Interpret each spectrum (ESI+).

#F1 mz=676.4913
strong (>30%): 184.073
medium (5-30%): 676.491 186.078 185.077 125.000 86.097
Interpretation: Level 3: PC 28:1 | C36H70NO8P | [M+H]+. Eluted at 8.9 min.
Annotated peaks: m/z 86.097 C5H12N+ | m/z 125.000 C2H6O4P+ | m/z 184.073 C5H15NO4P+ | m/z 676.491 precursor

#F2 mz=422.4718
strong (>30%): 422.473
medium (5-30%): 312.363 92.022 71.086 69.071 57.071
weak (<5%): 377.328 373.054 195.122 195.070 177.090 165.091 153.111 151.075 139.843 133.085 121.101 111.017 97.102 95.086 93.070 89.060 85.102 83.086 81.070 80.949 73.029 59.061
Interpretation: Ion formula C29H60N+; adduct and structure open. Confidence 0.99. Eluted at 9.0 min.
Annotated peaks: m/z 57.071 C4H9+ | m/z 69.071 C5H9+ | m/z 71.086 C5H11+ | m/z 81.070 C6H9+ | m/z 83.086 C6H11+ | m/z 85.102 C6H13+ | m/z 95.086 C7H11+ | m/z 97.102 C7H13+ | m/z 312.363 C21H46N+ | m/z 422.473 precursor

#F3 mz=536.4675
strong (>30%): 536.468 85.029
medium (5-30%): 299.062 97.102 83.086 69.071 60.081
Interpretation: Ion formula C33H62NO4+; adduct and structure open. Confidence 0.98. Eluted at 8.2 min.
Annotated peaks: m/z 60.081 C3H10N+ | m/z 69.071 C5H9+ | m/z 83.086 C6H11+ | m/z 85.029 C4H5O2+ | m/z 97.102 C7H13+ | m/z 536.468 precursor

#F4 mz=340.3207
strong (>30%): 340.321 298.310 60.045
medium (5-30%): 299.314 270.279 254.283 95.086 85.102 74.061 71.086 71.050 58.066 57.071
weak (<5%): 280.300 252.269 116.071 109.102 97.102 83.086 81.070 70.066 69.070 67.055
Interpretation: Ion formula C21H42NO2+; adduct and structure open. Confidence 0.99. Eluted at 7.2 min.
Annotated peaks: m/z 57.071 C4H9+ | m/z 58.066 C3H8N+ | m/z 60.045 C2H6NO+ | m/z 67.055 C5H7+ | m/z 69.070 C5H9+ | m/z 70.066 C4H8N+ | m/z 71.050 C4H7O+ | m/z 71.086 C5H11+ | m/z 74.061 C3H8NO+ | m/z 81.070 C6H9+ | m/z 83.086 C6H11+ | m/z 85.102 C6H13+ | m/z 95.086 C7H11+ | m/z 97.102 C7H13+ | m/z 109.102 C8H13+ | m/z 116.071 C5H10NO2+ | m/z 252.269 C17H34N+ loss of C4H8O2 | m/z 270.279 C17H36NO+ loss of C4H6O | m/z 298.310 C19H40NO+ loss of C2H2O | m/z 340.321 precursor

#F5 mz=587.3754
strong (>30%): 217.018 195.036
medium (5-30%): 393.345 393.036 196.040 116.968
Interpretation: No annotation. Eluted at 7.9 min.

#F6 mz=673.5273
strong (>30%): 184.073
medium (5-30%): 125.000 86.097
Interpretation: Fragments are those of a sphingomyelin. Mass fits SM 32:2;O2, C37H73N2O6P, as [M+H]+. Eluted at 9.3 min.
Annotated peaks: m/z 86.097 C5H12N+ | m/z 125.000 C2H6O4P+ | m/z 184.073 C5H15NO4P+

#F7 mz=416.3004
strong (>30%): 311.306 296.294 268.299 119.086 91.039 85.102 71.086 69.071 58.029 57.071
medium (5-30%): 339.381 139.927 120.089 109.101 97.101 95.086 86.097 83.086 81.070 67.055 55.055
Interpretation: Ion formula C22H42NO6+; adduct and structure open. Confidence 0.92. Eluted at 8.2 min.
Annotated peaks: m/z 55.055 C4H7+ | m/z 57.071 C4H9+ | m/z 58.029 C2H4NO+ | m/z 67.055 C5H7+ | m/z 69.071 C5H9+ | m/z 71.086 C5H11+ | m/z 81.070 C6H9+ | m/z 83.086 C6H11+ | m/z 85.102 C6H13+ | m/z 86.097 C5H12N+ | m/z 91.039 C3H7O3+ | m/z 95.086 C7H11+ | m/z 97.101 C7H13+ | m/z 109.101 C8H13+ | m/z 119.086 C9H11+

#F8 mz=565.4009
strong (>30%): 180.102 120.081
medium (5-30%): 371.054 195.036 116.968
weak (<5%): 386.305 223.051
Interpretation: Ion C35H53N2O4+, likely [M+H]+ of C35H52N2O4; structure open. Confidence 0.97. Eluted at 7.1 min.
Possible structures for C35H52N2O4 [M+H]+ (probability): CCCCCCCCCCCCCCCC(=O)NC(Cc1ccccc1)C(=O)NC(Cc1ccccc1)C(=O)OC (in silico), p=19% | not listed, p=81%
Annotated peaks: m/z 120.081 C8H10N+ | m/z 180.102 C10H14NO2+ | m/z 223.051 C13H7N2O2+ | m/z 386.305 C25H40NO2+

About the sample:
Source: Homo sapiens
MS platform: Q-Exactive MS
Study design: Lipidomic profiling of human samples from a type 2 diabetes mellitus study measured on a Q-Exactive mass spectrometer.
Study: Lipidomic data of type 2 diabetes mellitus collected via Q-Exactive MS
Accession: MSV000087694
